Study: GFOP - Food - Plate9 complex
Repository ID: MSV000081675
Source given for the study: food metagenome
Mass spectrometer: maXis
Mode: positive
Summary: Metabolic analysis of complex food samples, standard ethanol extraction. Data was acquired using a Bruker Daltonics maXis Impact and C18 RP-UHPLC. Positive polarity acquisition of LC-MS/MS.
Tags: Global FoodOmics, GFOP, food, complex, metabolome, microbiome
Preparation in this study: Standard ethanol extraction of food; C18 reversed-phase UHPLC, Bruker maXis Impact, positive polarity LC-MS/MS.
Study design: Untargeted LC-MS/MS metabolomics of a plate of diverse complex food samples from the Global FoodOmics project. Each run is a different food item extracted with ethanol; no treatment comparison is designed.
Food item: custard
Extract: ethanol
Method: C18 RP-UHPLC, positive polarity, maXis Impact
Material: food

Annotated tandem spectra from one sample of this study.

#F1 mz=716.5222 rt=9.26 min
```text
575.5035 Th / 100 C37H67O4+
576.5073 Th / 40
184.0726 Th / 11 C9H12O4+•
577.5107 Th / 8
263.2387 Th / 5
306.2778 Th / 3
135.1160 Th / 3
337.2743 Th / 3
280.2658 Th / 2
265.2505 Th / 2
```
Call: Composition C39H75NO8P+; not identified further. (p = 1.00)

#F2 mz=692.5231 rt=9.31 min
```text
184.0743 Th / 100 C5H15NO4P+
549.4874 Th / 37 C35H65O4+
550.4924 Th / 15
185.0752 Th / 6
692.5245 Th / 4 C37H75NO8P+ precursor
551.4924 Th / 4
265.2526 Th / 3
```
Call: [M+H]+ of PC 29:0, C37H74NO8P (rule-based lipid annotation). Sum composition; the individual chains are not resolved.

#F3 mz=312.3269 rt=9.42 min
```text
312.3268 Th / 100 C20H42NO+ precursor
88.0760 Th / 11 C4H10NO+
242.2855 Th / 1 C16H36N+ (C4H6O lost)
310.3103 Th / 1
89.0790 Th / 1
149.0584 Th / 1
```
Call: Likely formula C20H41NO ([M+H]+, ion C20H42NO+). (p = 0.97).
Possible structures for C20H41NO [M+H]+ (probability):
- 0.14 N-hexadecylbutanamide, CCCCCCCCCCCCCCCCNC(=O)CCC
- 0.05 N-hexadecyl-2-methylpropanamide, CCCCCCCCCCCCCCCCNC(=O)C(C)C
- 0.81 not listed

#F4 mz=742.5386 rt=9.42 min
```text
601.5199 Th / 100 C39H69O4+
602.5233 Th / 45
603.5256 Th / 11
265.2541 Th / 5 C18H33O+
306.2797 Th / 5 C20H36NO+
263.2373 Th / 3
337.2759 Th / 3
339.2893 Th / 3
109.1013 Th / 2
95.0862 Th / 2
```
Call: [M+H]+ of PE 36:3, C41H76NO8P (rule-based lipid annotation).

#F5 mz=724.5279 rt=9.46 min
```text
361.2745 Th / 100 C23H37O3+
362.2773 Th / 28
364.2584 Th / 20
184.0747 Th / 19
542.4929 Th / 18 C36H64NO2+
666.4823 Th / 15
203.1803 Th / 11 C15H23+
279.2702 Th / 10
583.5052 Th / 8
543.4877 Th / 7
```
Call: Composition C41H75NO7P+; not identified further. Likely class: Glycerophospholipids. (p = 1.00)
